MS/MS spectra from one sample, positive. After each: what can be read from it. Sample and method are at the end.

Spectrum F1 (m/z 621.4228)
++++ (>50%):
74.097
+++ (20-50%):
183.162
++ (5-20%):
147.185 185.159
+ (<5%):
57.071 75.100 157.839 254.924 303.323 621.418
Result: Not annotated. RT = 487 s

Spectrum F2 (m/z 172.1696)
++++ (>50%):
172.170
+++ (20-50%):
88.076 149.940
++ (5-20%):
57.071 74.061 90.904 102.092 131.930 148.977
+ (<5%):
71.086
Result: Likely formula C10H21NO ([M+H]+, ion C10H22NO+). Estimated probability 0.99. RT = 497 s.
Peaks: m/z 57.071 C4H9+; m/z 71.086 C5H11+; m/z 74.061 C3H8NO+ (loss of C7H14); m/z 88.076 C4H10NO+ (loss of C6H12); m/z 102.092 C5H12NO+ (loss of C5H10); m/z 172.170 C10H22NO+ (precursor)
Structure candidates for C10H21NO [M+H]+, most likely first: Decanamide, CCCCCCCCCC(N)=O, p=49%; none of these, p=51%

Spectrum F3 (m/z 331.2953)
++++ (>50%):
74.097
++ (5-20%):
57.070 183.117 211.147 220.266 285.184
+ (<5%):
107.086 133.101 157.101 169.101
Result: Ion formula C18H39N2O3+; adduct and structure open. This ion alone may not settle the call. Estimated probability 0.97. RT = 508 s.
Peaks: m/z 57.070 C4H9+; m/z 74.097 C4H12N+; m/z 107.086 C8H11+; m/z 133.101 C10H13+; m/z 157.101 C12H13+

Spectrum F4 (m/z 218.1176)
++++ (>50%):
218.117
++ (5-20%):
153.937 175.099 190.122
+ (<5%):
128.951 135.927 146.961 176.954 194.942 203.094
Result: Ion formula C13H16NO2+; adduct and structure open. Estimated probability 0.98. RT = 528 s.
Peaks: m/z 175.099 C11H13NO+•; m/z 190.122 C12H16NO+ (loss of CO); m/z 203.094 C12H13NO2+•; m/z 218.117 C13H16NO2+ (precursor)
Structure candidates for C13H15NO2 [M+H]+, most likely first: 7-methoxy-1,2,4-trimethylindole-3-carbaldehyde, COc1ccc(C)c2c(C=O)c(C)n(C)c12, p=6%; 5-methoxy-1,2,7-trimethylindole-3-carbaldehyde, COc1cc(C)c2c(c1)c(C=O)c(C)n2C, p=4%; none of these, p=90%

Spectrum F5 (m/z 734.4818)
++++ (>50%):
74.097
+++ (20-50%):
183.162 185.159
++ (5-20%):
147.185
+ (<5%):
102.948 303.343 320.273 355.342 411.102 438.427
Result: Unassigned. RT = 533 s

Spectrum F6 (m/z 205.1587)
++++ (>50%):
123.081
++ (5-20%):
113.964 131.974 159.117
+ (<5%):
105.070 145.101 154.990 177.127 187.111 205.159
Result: Ion formula C14H21O+; adduct and structure open. Estimated probability 1.00. RT = 535 s.
Peaks: m/z 123.081 C8H11O+ (loss of C6H10); m/z 159.117 C12H15+ (loss of C2H6O); m/z 205.159 C14H21O+ (precursor)

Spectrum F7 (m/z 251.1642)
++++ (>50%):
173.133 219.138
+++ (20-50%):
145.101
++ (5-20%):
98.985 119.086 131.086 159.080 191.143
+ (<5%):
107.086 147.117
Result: Likely formula C15H22O3 ([M+H]+, ion C15H23O3+). Estimated probability 0.94. RT = 542 s.
Peaks: m/z 119.086 C9H11+; m/z 131.086 C10H11+; m/z 145.101 C11H13+; m/z 173.133 C13H17+ (loss of C2H6O3); m/z 191.143 C13H19O+ (loss of C2H4O2); m/z 219.138 C14H19O2+ (loss of CH4O)
Structure candidates for C15H22O3 [M+H]+, most likely first: C=C1C2CCC(C)(C)C1CCC(=O)C2C(=O)OC, p=6%; 3-(2-adamantyl)-2-(methoxymethyl)prop-2-enoic acid, COCC(=CC1C2CC3CC(C2)CC1C3)C(=O)O, p=4%; none of these, p=90%

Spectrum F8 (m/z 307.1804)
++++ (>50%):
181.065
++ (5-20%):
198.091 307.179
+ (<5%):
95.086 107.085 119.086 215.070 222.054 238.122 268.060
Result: Ion formula C20H23N2O+; adduct and structure open. Estimated probability 0.98. RT = 551 s.
Peaks: m/z 181.065 C13H9O+; m/z 198.091 C13H12NO+; m/z 307.179 C20H23N2O+ (precursor)

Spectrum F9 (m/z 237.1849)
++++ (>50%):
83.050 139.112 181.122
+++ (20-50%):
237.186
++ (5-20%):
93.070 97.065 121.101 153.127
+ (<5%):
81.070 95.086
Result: Likely formula C15H24O2 ([M+H]+, ion C15H25O2+). Likely class: Prenol lipids. Estimated probability 0.95. RT = 556 s.
Peaks: m/z 81.070 C6H9+; m/z 83.050 C5H7O+; m/z 93.070 C7H9+; m/z 95.086 C7H11+; m/z 97.065 C6H9O+; m/z 121.101 C9H13+; m/z 139.112 C9H15O+ (loss of C6H10O); m/z 153.127 C10H17O+ (loss of C5H8O); m/z 181.122 C11H17O2+ (loss of C4H8); m/z 237.186 C15H25O2+ (precursor)

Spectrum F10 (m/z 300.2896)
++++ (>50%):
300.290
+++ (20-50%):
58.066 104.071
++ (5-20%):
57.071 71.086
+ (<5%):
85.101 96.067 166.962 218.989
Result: Ion formula C18H38NO2+; adduct and structure open. Estimated probability 1.00. RT = 558 s.
Peaks: m/z 57.071 C4H9+; m/z 58.066 C3H8N+; m/z 71.086 C5H11+; m/z 85.101 C6H13+; m/z 104.071 C4H10NO2+; m/z 300.290 C18H38NO2+ (precursor)
Structure candidates, most likely first: laurcetium, CCCCCCCCCCCC[N+](C)(C)CC(=O)OCC as [M]+, p=6%; carboxymethyl-dimethyl-tetradecylazanium, CCCCCCCCCCCCCC[N+](C)(C)CC(=O)O as [M+H]+, p=4%; none of these, p=90%

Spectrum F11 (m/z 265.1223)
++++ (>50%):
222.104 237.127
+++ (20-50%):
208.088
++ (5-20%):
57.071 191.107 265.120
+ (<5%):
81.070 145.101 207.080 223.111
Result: Ion formula C18H17O2+; adduct and structure open. Estimated probability 0.99. RT = 558 s.
Peaks: m/z 57.071 C4H9+; m/z 208.088 C15H12O+•; m/z 222.104 C16H14O+•; m/z 237.127 C17H17O+ (loss of CO); m/z 265.120 C18H17O2+ (precursor)

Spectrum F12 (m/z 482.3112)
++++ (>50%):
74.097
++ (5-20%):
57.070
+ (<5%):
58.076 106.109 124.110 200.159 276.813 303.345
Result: Ion formula C26H44NO7+; adduct and structure open. This ion alone may not settle the call. Estimated probability 0.91. RT = 559 s.
Peaks: m/z 57.070 C4H9+; m/z 74.097 C4H12N+

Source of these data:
Source given for the study: environmental samples
MS platform: Q Exactive
Setting: CTD cast seawater
Material: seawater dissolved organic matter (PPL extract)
Method: LC-MS/MS positive mode, Q Exactive
Study: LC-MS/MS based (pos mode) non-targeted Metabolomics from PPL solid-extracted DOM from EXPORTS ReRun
Tags: dom, EXPORTS, Marine Metabolomics
MassIVE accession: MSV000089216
